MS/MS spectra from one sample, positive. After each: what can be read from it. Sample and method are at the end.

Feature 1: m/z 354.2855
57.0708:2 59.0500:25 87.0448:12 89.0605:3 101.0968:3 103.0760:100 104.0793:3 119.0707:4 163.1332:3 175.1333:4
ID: Ion C17H40NO6+, likely [M+NH4]+ of C17H36O6; structure open. Class: Organooxygen compounds. Estimated probability 0.95. tR 785 s.
Ranked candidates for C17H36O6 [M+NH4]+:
CCCCOCCOCCOCOCCOCCOCCCC (42%)
not listed (58%)
Assigned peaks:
59.0500 C3H7O+
87.0448 C4H7O2+
103.0760 C5H11O2+
175.1333 C9H19O3+

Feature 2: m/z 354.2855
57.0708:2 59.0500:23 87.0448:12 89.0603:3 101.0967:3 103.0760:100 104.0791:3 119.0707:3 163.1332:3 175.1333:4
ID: Ion C17H40NO6+, likely [M+NH4]+ of C17H36O6; structure open. Class: Organooxygen compounds. Estimated probability 0.95. tR 715 s.
Ranked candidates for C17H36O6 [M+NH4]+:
CCCCOCCOCCOCOCCOCCOCCCC (42%)
not listed (58%)
Assigned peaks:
59.0500 C3H7O+
87.0448 C4H7O2+
103.0760 C5H11O2+
175.1333 C9H19O3+

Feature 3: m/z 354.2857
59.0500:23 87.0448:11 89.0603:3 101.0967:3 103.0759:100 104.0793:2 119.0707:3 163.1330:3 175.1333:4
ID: Ion C17H40NO6+, likely [M+NH4]+ of C17H36O6; structure open. Class: Organooxygen compounds. Estimated probability 0.95. tR 758 s.
Ranked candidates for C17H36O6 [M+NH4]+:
CCCCOCCOCCOCOCCOCCOCCCC (42%)
not listed (58%)
Assigned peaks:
59.0500 C3H7O+
87.0448 C4H7O2+
103.0759 C5H11O2+
175.1333 C9H19O3+

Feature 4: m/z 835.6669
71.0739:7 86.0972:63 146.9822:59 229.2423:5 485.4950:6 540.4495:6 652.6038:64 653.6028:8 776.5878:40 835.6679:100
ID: Lipid SM 42:2;O2 (C47H93N2O6P, [M+Na]+); chains and positions are not fixed. Estimated probability 0.94. tR 673 s.
Assigned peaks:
86.0972 C5H12N+
146.9822 C2H5NaO4P+
485.4950 C31H65O3+
835.6679 precursor

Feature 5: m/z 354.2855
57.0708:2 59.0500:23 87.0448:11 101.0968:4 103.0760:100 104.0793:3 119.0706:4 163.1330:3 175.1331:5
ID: Ion C17H40NO6+, likely [M+NH4]+ of C17H36O6; structure open. Class: Organooxygen compounds. Estimated probability 0.95. tR 775 s.
Ranked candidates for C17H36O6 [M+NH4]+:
CCCCOCCOCCOCOCCOCCOCCCC (42%)
not listed (58%)
Assigned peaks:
59.0500 C3H7O+
87.0448 C4H7O2+
103.0760 C5H11O2+
175.1331 C9H19O3+

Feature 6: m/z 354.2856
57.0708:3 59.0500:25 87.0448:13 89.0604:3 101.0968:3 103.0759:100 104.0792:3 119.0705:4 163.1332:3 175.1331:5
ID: Ion C17H40NO6+, likely [M+NH4]+ of C17H36O6; structure open. Class: Organooxygen compounds. Estimated probability 0.95. tR 749 s.
Ranked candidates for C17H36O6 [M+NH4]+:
CCCCOCCOCCOCOCCOCCOCCCC (42%)
not listed (58%)
Assigned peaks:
59.0500 C3H7O+
87.0448 C4H7O2+
103.0759 C5H11O2+
175.1331 C9H19O3+

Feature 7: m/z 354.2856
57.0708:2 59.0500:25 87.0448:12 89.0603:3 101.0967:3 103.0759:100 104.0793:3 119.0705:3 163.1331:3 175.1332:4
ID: Ion C17H40NO6+, likely [M+NH4]+ of C17H36O6; structure open. Class: Organooxygen compounds. Estimated probability 0.95. tR 740 s.
Ranked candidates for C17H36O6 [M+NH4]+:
CCCCOCCOCCOCOCCOCCOCCCC (42%)
not listed (58%)
Assigned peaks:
59.0500 C3H7O+
87.0448 C4H7O2+
103.0759 C5H11O2+
175.1332 C9H19O3+

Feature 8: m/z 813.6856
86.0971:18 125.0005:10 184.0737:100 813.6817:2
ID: Level 3: SM 42:2;O2 | C47H93N2O6P | [M+H]+. tR 680 s.
Assigned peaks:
86.0971 C5H12N+
125.0005 C2H6O4P+
184.0737 C5H15NO4P+
813.6817 precursor

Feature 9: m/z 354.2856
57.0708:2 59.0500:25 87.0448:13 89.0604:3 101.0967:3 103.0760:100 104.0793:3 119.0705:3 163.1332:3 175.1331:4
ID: Ion C17H40NO6+, likely [M+NH4]+ of C17H36O6; structure open. Class: Organooxygen compounds. Estimated probability 0.95. tR 723 s.
Ranked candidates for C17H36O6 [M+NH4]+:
CCCCOCCOCCOCOCCOCCOCCCC (42%)
not listed (58%)
Assigned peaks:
59.0500 C3H7O+
87.0448 C4H7O2+
103.0760 C5H11O2+

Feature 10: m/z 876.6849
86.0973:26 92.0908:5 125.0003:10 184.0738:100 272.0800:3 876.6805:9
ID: [M+H]+ of PC O-44:6, C52H94NO7P (rule-based lipid annotation). tR 678 s.
Assigned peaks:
86.0973 C5H12N+
125.0003 C2H6O4P+
184.0738 C5H15NO4P+
876.6805 precursor

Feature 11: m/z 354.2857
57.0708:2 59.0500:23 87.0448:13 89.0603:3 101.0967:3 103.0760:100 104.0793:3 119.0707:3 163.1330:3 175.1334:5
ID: Ion C17H40NO6+, likely [M+NH4]+ of C17H36O6; structure open. Class: Organooxygen compounds. Estimated probability 0.95. tR 688 s.
Ranked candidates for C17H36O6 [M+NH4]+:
CCCCOCCOCCOCOCCOCCOCCCC (42%)
not listed (58%)
Assigned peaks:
59.0500 C3H7O+
87.0448 C4H7O2+
103.0760 C5H11O2+
175.1334 C9H19O3+

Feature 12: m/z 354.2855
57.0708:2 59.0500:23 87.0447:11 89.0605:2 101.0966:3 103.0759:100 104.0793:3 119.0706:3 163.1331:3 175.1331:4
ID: Ion C17H40NO6+, likely [M+NH4]+ of C17H36O6; structure open. Class: Organooxygen compounds. Estimated probability 0.95. tR 705 s.
Ranked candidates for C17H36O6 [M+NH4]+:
CCCCOCCOCCOCOCCOCCOCCCC (42%)
not listed (58%)
Assigned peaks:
59.0500 C3H7O+
87.0447 C4H7O2+
103.0759 C5H11O2+

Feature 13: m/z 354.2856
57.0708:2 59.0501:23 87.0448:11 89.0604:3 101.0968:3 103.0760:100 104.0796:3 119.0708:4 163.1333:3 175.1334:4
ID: Ion C17H40NO6+, likely [M+NH4]+ of C17H36O6; structure open. Class: Organooxygen compounds. Estimated probability 0.95. tR 697 s.
Ranked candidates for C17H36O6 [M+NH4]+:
CCCCOCCOCCOCOCCOCCOCCCC (42%)
not listed (58%)
Assigned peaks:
59.0501 C3H7O+
87.0448 C4H7O2+
103.0760 C5H11O2+

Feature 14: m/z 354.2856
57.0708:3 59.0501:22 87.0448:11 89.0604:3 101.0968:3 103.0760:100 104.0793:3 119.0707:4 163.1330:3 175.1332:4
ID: Ion C17H40NO6+, likely [M+NH4]+ of C17H36O6; structure open. Class: Organooxygen compounds. Estimated probability 0.95. tR 679 s.
Ranked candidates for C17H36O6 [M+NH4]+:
CCCCOCCOCCOCOCCOCCOCCCC (42%)
not listed (58%)
Assigned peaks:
59.0501 C3H7O+
87.0448 C4H7O2+
103.0760 C5H11O2+
175.1332 C9H19O3+

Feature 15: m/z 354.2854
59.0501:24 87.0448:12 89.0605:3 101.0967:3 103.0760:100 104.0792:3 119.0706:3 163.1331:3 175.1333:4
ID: Ion C17H40NO6+, likely [M+NH4]+ of C17H36O6; structure open. Class: Organooxygen compounds. Estimated probability 0.95. tR 670 s.
Ranked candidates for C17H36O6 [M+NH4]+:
CCCCOCCOCCOCOCCOCCOCCCC (42%)
not listed (58%)
Assigned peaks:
59.0501 C3H7O+
87.0448 C4H7O2+
103.0760 C5H11O2+

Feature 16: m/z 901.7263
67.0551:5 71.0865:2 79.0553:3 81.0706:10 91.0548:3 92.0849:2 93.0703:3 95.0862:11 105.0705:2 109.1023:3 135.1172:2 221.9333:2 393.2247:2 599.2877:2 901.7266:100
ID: Ion C57H98NaO6+, likely [M+Na]+ of C57H98O6; structure open. Estimated probability 0.92. tR 772 s.
Assigned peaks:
67.0551 C5H7+
71.0865 C5H11+
79.0553 C6H7+
81.0706 C6H9+
91.0548 C7H7+
93.0703 C7H9+
95.0862 C7H11+
105.0705 C8H9+
109.1023 C8H13+
135.1172 C10H15+
901.7266 precursor

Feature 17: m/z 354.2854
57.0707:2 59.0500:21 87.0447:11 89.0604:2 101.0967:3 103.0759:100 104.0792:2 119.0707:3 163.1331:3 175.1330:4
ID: Ion C17H40NO6+, likely [M+NH4]+ of C17H36O6; structure open. Class: Organooxygen compounds. Estimated probability 0.95. tR 766 s.
Ranked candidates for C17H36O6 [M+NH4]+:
CCCCOCCOCCOCOCCOCCOCCCC (42%)
not listed (58%)
Assigned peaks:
59.0500 C3H7O+
87.0447 C4H7O2+
103.0759 C5H11O2+

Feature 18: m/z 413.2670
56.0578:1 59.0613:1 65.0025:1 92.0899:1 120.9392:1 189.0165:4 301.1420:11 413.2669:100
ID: Ion formula C24H38NaO4+; adduct and structure open. Class: Benzene and substituted derivatives. May be an in-source fragment. Estimated probability 0.99. tR 698 s.
Assigned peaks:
65.0025 C4HO+
189.0165 C8H6NaO4+
301.1420 C16H22NaO4+
413.2669 precursor

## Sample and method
Source: Homo sapiens
Method: positive mode (ESI+)
Extract: chloroform/methanol (2:1)
Material: plasma
Dataset: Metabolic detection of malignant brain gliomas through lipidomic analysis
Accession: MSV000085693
